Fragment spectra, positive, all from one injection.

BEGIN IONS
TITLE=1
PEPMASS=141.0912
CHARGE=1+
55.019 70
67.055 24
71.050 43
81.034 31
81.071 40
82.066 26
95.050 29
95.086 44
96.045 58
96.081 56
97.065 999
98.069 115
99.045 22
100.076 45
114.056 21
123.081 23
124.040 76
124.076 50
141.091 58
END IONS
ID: Ion formula C8H13O2+; adduct and structure open. (p = 0.99). Retention time: 3.3 min.
Annotated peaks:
- 55.019 C3H3O+
- 71.050 C4H7O+
- 81.071 C6H9+
- 95.086 C7H11+
- 97.065 C6H9O+
- 141.091 C8H13O2+ precursor

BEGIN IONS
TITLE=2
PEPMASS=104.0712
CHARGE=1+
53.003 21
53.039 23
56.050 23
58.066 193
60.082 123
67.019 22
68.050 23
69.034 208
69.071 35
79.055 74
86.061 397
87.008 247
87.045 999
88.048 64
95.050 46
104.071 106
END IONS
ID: C4H10NO2+; most likely C4H9NO2 as [M+H]+. No structure assigned. (p = 0.92). Retention time: 3.3 min.
Annotated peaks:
- 58.066 C3H8N+
- 60.082 C3H10N+
- 69.034 C4H5O+
- 86.061 C4H8NO+
- 87.045 C4H7O2+
- 104.071 C4H10NO2+ precursor
Chance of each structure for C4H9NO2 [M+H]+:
- gamma-Aminobutyric acid, NCCCC(=O)O, p=36%
- something else, p=64%

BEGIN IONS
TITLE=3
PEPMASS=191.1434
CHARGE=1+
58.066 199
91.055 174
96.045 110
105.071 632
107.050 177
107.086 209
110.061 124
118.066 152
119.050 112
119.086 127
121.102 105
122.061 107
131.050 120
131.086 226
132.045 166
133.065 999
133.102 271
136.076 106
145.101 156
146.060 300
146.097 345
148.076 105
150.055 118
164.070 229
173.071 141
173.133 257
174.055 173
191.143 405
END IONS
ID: Ion formula C13H19O+; adduct and structure open. (p = 1.00). Retention time: 3.3 min.
Annotated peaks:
- 91.055 C7H7+
- 105.071 C8H9+
- 107.050 C7H7O+
- 107.086 C8H11+
- 119.050 C8H7O+
- 119.086 C9H11+
- 121.102 C9H13+
- 131.086 C10H11+
- 133.065 C9H9O+
- 133.102 C10H13+
- 145.101 C11H13+
- 173.133 C13H17+
- 191.143 C13H19O+ precursor

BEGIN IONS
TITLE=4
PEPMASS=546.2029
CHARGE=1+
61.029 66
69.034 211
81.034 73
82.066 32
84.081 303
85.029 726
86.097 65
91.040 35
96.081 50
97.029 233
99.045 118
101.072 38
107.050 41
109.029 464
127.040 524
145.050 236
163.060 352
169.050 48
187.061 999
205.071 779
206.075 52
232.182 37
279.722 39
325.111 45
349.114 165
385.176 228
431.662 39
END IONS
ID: Ion formula C20H36NO16+; adduct and structure open. (p = 0.99). Retention time: 3.4 min.
Annotated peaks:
- 61.029 C2H5O2+
- 69.034 C4H5O+
- 81.034 C5H5O+
- 85.029 C4H5O2+
- 97.029 C5H5O2+
- 99.045 C5H7O2+
- 107.050 C7H7O+
- 109.029 C6H5O2+
- 127.040 C6H7O3+
- 145.050 C6H9O4+
- 163.060 C6H11O5+
- 169.050 C8H9O4+
- 187.061 C8H11O5+
- 205.071 C8H13O6+
- 349.114 C14H21O10+
- 385.176 C18H27NO8+•

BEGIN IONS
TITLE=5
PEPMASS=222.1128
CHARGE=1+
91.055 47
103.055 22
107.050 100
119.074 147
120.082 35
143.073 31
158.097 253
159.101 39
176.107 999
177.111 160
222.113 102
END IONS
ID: Ion formula C12H16NO3+; adduct and structure open. (p = 1.00). Retention time: 3.4 min.
Annotated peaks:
- 91.055 C7H7+
- 107.050 C7H7O+
- 119.074 C8H9N+•
- 158.097 C11H12N+
- 176.107 C11H14NO+
- 222.113 C12H16NO3+ precursor

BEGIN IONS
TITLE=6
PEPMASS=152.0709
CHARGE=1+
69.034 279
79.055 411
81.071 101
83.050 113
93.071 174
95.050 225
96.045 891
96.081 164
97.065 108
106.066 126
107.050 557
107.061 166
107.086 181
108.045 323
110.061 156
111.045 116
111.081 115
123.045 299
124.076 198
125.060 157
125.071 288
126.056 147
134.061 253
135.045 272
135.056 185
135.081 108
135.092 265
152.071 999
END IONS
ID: Ion formula C8H10NO2+; adduct and structure open. (p = 1.00). Retention time: 3.5 min.
Annotated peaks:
- 69.034 C4H5O+
- 79.055 C6H7+
- 81.071 C6H9+
- 83.050 C5H7O+
- 93.071 C7H9+
- 95.050 C6H7O+
- 96.045 C5H6NO+
- 96.081 C6H10N+
- 97.065 C6H9O+
- 106.066 C7H8N+
- 107.050 C7H7O+
- 108.045 C6H6NO+
- 110.061 C6H8NO+
- 111.045 C6H7O2+
- 123.045 C7H7O2+
- 124.076 C7H10NO+
- 125.060 C7H9O2+
- 126.056 C6H8NO2+
- 134.061 C8H8NO+
- 135.045 C8H7O2+
- 152.071 C8H10NO2+ precursor

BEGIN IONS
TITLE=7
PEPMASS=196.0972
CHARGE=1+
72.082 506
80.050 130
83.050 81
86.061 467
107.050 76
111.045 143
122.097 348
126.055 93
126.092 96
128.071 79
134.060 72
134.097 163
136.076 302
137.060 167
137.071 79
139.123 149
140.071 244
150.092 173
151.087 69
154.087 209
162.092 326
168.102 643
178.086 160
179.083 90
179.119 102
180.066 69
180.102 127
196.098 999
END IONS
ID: Ion formula C10H14NO3+; adduct and structure open. (p = 1.00). Retention time: 3.7 min.
Annotated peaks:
- 72.082 C4H10N+
- 80.050 C5H6N+
- 83.050 C5H7O+
- 86.061 C4H8NO+
- 107.050 C7H7O+
- 111.045 C6H7O2+
- 122.097 C8H12N+
- 126.055 C6H8NO2+
- 126.092 C7H12NO+
- 128.071 C6H10NO2+
- 134.060 C8H8NO+
- 134.097 C9H12N+
- 136.076 C8H10NO+
- 137.060 C8H9O2+
- 140.071 C7H10NO2+
- 150.092 C9H12NO+
- 154.087 C8H12NO2+
- 168.102 C9H14NO2+
- 178.086 C10H12NO2+
- 180.066 C9H10NO3+
- 196.098 C10H14NO3+ precursor

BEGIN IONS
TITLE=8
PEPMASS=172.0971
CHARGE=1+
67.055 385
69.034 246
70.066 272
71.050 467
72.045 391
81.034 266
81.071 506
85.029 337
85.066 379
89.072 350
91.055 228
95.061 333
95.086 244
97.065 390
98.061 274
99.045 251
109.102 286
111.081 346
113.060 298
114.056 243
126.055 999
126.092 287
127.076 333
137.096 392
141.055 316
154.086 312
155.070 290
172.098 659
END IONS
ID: Ion formula C8H14NO3+; adduct and structure open. (p = 0.99). Retention time: 3.7 min.
Annotated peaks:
- 67.055 C5H7+
- 69.034 C4H5O+
- 70.066 C4H8N+
- 71.050 C4H7O+
- 72.045 C3H6NO+
- 81.034 C5H5O+
- 81.071 C6H9+
- 85.029 C4H5O2+
- 85.066 C5H9O+
- 91.055 C7H7+
- 95.086 C7H11+
- 97.065 C6H9O+
- 98.061 C5H8NO+
- 99.045 C5H7O2+
- 111.081 C7H11O+
- 113.060 C6H9O2+
- 114.056 C5H8NO2+
- 126.055 C6H8NO2+
- 126.092 C7H12NO+
- 127.076 C7H11O2+
- 141.055 C7H9O3+
- 154.086 C8H12NO2+
- 155.070 C8H11O3+
- 172.098 C8H14NO3+ precursor

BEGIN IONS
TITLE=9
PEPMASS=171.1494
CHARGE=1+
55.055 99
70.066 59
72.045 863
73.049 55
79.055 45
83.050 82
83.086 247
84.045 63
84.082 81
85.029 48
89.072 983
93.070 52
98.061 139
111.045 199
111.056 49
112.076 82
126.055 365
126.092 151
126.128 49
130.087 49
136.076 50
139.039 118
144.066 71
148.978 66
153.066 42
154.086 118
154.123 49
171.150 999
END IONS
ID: C9H19N2O+; most likely C9H18N2O as [M+H]+. No structure assigned. (p = 0.92). Retention time: 3.9 min.
Annotated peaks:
- 55.055 C4H7+
- 70.066 C4H8N+
- 72.045 C3H6NO+
- 79.055 C6H7+
- 83.050 C5H7O+
- 83.086 C6H11+
- 84.045 C4H6NO+
- 84.082 C5H10N+
- 89.072 C3H9N2O+
- 93.070 C7H9+
- 98.061 C5H8NO+
- 112.076 C6H10NO+
- 126.092 C7H12NO+
- 126.128 C8H16N+
- 154.123 C9H16NO+
- 171.150 C9H19N2O+ precursor
Chance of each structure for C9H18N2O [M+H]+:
- 3-Cyclohexyl-1,1-dimethylurea, CN(C)C(=O)NC1CCCCC1, p=19%
- something else, p=81%

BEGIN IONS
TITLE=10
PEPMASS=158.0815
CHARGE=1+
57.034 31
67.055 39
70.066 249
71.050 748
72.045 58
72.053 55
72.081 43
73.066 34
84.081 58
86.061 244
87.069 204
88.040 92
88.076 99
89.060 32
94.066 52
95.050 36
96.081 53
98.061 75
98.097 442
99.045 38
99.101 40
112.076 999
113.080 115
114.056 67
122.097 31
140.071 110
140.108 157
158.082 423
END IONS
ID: C7H12NO3+; most likely C7H11NO3 as [M+H]+. No structure assigned. (p = 0.79). Retention time: 4.0 min.
Annotated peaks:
- 70.066 C4H8N+
- 71.050 C4H7O+
- 72.045 C3H6NO+
- 72.081 C4H10N+
- 84.081 C5H10N+
- 86.061 C4H8NO+
- 88.040 C3H6NO2+
- 88.076 C4H10NO+
- 94.066 C6H8N+
- 96.081 C6H10N+
- 98.061 C5H8NO+
- 112.076 C6H10NO+
- 114.056 C5H8NO2+
- 140.071 C7H10NO2+
- 158.082 C7H12NO3+ precursor

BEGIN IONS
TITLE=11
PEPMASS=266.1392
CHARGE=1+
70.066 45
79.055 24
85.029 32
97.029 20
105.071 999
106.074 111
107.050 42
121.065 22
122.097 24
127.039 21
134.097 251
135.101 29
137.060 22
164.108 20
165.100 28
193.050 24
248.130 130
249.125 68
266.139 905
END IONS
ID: Ion formula C14H20NO4+; adduct and structure open. (p = 1.00). Retention time: 4.0 min.
Annotated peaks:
- 70.066 C4H8N+
- 105.071 C8H9+
- 107.050 C7H7O+
- 134.097 C9H12N+
- 248.130 C14H18NO3+
- 266.139 C14H20NO4+ precursor

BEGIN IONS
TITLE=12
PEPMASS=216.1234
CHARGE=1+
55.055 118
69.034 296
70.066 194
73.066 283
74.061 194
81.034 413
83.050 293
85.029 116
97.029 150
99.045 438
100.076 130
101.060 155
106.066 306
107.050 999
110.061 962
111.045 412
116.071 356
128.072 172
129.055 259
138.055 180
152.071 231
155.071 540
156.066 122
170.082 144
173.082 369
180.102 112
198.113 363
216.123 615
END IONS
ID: Ion formula C10H18NO4+; adduct and structure open. (p = 0.99). Retention time: 4.1 min.
Annotated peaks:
- 55.055 C4H7+
- 69.034 C4H5O+
- 70.066 C4H8N+
- 73.066 C4H9O+
- 74.061 C3H8NO+
- 81.034 C5H5O+
- 83.050 C5H7O+
- 85.029 C4H5O2+
- 97.029 C5H5O2+
- 99.045 C5H7O2+
- 100.076 C5H10NO+
- 101.060 C5H9O2+
- 106.066 C7H8N+
- 107.050 C7H7O+
- 110.061 C6H8NO+
- 111.045 C6H7O2+
- 116.071 C5H10NO2+
- 128.072 C6H10NO2+
- 129.055 C6H9O3+
- 138.055 C7H8NO2+
- 152.071 C8H10NO2+
- 155.071 C8H11O3+
- 156.066 C7H10NO3+
- 170.082 C8H12NO3+
- 173.082 C8H13O4+
- 180.102 C10H14NO2+
- 198.113 C10H16NO3+
- 216.123 C10H18NO4+ precursor

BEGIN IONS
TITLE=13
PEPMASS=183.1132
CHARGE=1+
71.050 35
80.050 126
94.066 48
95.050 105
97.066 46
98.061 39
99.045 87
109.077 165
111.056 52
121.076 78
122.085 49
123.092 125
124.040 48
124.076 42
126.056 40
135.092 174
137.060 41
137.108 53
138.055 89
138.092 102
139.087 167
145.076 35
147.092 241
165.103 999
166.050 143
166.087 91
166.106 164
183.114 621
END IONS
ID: C9H15N2O2+; most likely C9H14N2O2 as [M+H]+. No structure assigned. (p = 0.82). Retention time: 4.2 min.
Annotated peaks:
- 80.050 C5H6N+
- 94.066 C6H8N+
- 95.050 C6H7O+
- 97.066 C6H9O+
- 99.045 C5H7O2+
- 109.077 C6H9N2+
- 111.056 C5H7N2O+
- 121.076 C7H9N2+
- 123.092 C7H11N2+
- 124.040 C6H6NO2+
- 124.076 C7H10NO+
- 126.056 C6H8NO2+
- 135.092 C8H11N2+
- 137.060 C8H9O2+
- 137.108 C8H13N2+
- 138.055 C7H8NO2+
- 138.092 C8H12NO+
- 139.087 C7H11N2O+
- 147.092 C9H11N2+
- 165.103 C9H13N2O+
- 166.087 C9H12NO2+
- 183.114 C9H15N2O2+ precursor

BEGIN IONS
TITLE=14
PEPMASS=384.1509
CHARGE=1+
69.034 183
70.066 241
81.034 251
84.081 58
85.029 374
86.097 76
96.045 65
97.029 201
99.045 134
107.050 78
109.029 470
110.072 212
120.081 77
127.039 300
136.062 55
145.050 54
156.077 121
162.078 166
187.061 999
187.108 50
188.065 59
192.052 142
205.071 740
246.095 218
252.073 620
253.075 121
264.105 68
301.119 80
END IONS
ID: Ion formula C14H26NO11+; adduct and structure open. (p = 0.97). Retention time: 4.2 min.
Annotated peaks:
- 69.034 C4H5O+
- 81.034 C5H5O+
- 85.029 C4H5O2+
- 97.029 C5H5O2+
- 99.045 C5H7O2+
- 107.050 C7H7O+
- 109.029 C6H5O2+
- 127.039 C6H7O3+
- 145.050 C6H9O4+
- 162.078 C6H12NO4+
- 187.061 C8H11O5+
- 192.052 C6H10NO6+
- 205.071 C8H13O6+
- 252.073 C8H14NO8+

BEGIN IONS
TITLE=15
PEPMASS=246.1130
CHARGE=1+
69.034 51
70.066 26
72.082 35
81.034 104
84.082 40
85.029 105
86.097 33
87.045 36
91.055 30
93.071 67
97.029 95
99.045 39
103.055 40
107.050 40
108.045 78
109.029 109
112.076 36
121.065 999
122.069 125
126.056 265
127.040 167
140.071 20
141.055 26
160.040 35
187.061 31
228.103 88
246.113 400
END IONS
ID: Ion formula C14H16NO3+; adduct and structure open. (p = 1.00). Retention time: 4.3 min.
Annotated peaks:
- 69.034 C4H5O+
- 81.034 C5H5O+
- 85.029 C4H5O2+
- 93.071 C7H9+
- 97.029 C5H5O2+
- 108.045 C6H6NO+
- 109.029 C6H5O2+
- 121.065 C8H9O+
- 126.056 C6H8NO2+
- 127.040 C6H7O3+
- 228.103 C14H14NO2+
- 246.113 C14H16NO3+ precursor

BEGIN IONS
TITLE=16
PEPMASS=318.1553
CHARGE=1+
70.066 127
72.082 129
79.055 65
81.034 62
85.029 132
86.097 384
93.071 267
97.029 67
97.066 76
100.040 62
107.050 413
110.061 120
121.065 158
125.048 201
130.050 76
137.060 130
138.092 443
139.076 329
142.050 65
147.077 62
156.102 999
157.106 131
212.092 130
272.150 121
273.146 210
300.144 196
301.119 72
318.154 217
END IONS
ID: C14H24NO7+; most likely C14H23NO7 as [M+H]+. No structure assigned. (p = 0.90). Retention time: 4.3 min.
Annotated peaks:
- 70.066 C4H8N+
- 72.082 C4H10N+
- 79.055 C6H7+
- 81.034 C5H5O+
- 85.029 C4H5O2+
- 86.097 C5H12N+
- 93.071 C7H9+
- 97.029 C5H5O2+
- 97.066 C6H9O+
- 100.040 C4H6NO2+
- 107.050 C7H7O+
- 110.061 C6H8NO+
- 121.065 C8H9O+
- 125.048 C6H7NO2+•
- 130.050 C5H8NO3+
- 137.060 C8H9O2+
- 138.092 C8H12NO+
- 139.076 C8H11O2+
- 142.050 C6H8NO3+
- 156.102 C8H14NO2+
- 212.092 C10H14NO4+
- 272.150 C13H22NO5+
- 318.154 C14H24NO7+ precursor

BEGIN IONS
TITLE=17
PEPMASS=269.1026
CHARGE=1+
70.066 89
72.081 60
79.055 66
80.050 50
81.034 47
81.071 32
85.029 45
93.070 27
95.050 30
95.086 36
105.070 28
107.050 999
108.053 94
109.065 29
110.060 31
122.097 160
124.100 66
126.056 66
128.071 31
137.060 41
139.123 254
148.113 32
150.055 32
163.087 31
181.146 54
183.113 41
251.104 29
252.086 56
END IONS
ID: Ion formula C13H17O6+; adduct and structure open. (p = 0.91). Retention time: 4.4 min.
Annotated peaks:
- 79.055 C6H7+
- 81.034 C5H5O+
- 85.029 C4H5O2+
- 107.050 C7H7O+
- 137.060 C8H9O2+

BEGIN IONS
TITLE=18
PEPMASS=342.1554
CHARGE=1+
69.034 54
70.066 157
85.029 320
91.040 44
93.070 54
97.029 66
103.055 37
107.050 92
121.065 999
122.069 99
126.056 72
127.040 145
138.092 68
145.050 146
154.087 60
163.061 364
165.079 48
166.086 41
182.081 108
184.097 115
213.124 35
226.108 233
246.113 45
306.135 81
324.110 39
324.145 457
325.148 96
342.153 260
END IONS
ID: Ion formula C16H24NO7+; adduct and structure open. (p = 0.99). Retention time: 4.4 min.
Annotated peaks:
- 69.034 C4H5O+
- 70.066 C4H8N+
- 85.029 C4H5O2+
- 91.040 C3H7O3+
- 93.070 C7H9+
- 97.029 C5H5O2+
- 107.050 C7H7O+
- 121.065 C8H9O+
- 126.056 C6H8NO2+
- 127.040 C6H7O3+
- 138.092 C8H12NO+
- 145.050 C6H9O4+
- 154.087 C8H12NO2+
- 163.061 C6H11O5+
- 166.086 C9H12NO2+
- 182.081 C9H12NO3+
- 184.097 C9H14NO3+
- 226.108 C11H16NO4+
- 306.135 C16H20NO5+
- 324.145 C16H22NO6+
- 342.153 C16H24NO7+ precursor
Chance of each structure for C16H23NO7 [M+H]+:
- CC(=O)NCCc1ccc(OC2OC(CO)C(O)C(O)C2O)cc1, p=7%
- O=C(CC1OC(CO)C(O)C(O)C1O)NCCc1ccc(O)cc1 (in silico), p=6%
- something else, p=87%

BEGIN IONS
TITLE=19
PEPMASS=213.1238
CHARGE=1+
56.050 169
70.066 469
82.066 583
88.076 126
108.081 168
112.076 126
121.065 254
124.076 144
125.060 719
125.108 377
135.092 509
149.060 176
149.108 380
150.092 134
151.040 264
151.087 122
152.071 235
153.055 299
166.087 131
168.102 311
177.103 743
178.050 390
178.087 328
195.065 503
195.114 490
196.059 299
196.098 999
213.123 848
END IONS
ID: Ion formula C10H17N2O3+; adduct and structure open. (p = 0.99). Retention time: 4.5 min.
Annotated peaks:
- 56.050 C3H6N+
- 70.066 C4H8N+
- 82.066 C5H8N+
- 88.076 C4H10NO+
- 108.081 C7H10N+
- 112.076 C6H10NO+
- 121.065 C8H9O+
- 124.076 C7H10NO+
- 125.060 C7H9O2+
- 125.108 C7H13N2+
- 135.092 C8H11N2+
- 149.060 C9H9O2+
- 149.108 C9H13N2+
- 150.092 C9H12NO+
- 151.087 C8H11N2O+
- 152.071 C8H10NO2+
- 153.055 C8H9O3+
- 166.087 C9H12NO2+
- 168.102 C9H14NO2+
- 177.103 C10H13N2O+
- 178.087 C10H12NO2+
- 195.114 C10H15N2O2+
- 196.098 C10H14NO3+
- 213.123 C10H17N2O3+ precursor

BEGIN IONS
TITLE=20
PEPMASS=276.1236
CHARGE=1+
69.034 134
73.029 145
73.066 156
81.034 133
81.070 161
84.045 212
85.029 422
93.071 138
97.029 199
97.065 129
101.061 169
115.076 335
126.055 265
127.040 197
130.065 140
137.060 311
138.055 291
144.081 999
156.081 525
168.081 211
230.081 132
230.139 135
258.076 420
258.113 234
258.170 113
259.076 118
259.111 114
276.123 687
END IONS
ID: Ion formula C15H18NO4+; adduct and structure open. (p = 1.00). Retention time: 4.6 min.
Annotated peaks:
- 69.034 C4H5O+
- 73.029 C3H5O2+
- 73.066 C4H9O+
- 81.034 C5H5O+
- 81.070 C6H9+
- 84.045 C4H6NO+
- 85.029 C4H5O2+
- 93.071 C7H9+
- 97.029 C5H5O2+
- 97.065 C6H9O+
- 101.061 C5H9O2+
- 115.076 C6H11O2+
- 126.055 C6H8NO2+
- 127.040 C6H7O3+
- 130.065 C9H8N+
- 137.060 C8H9O2+
- 138.055 C7H8NO2+
- 144.081 C10H10N+
- 156.081 C11H10N+
- 168.081 C12H10N+
- 230.081 C13H12NO3+
- 258.113 C15H16NO3+
- 276.123 C15H18NO4+ precursor

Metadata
Sample origin: Cyrtopodium glutiniferum
Mass spectrometer: Q Exactive Plus
Preparation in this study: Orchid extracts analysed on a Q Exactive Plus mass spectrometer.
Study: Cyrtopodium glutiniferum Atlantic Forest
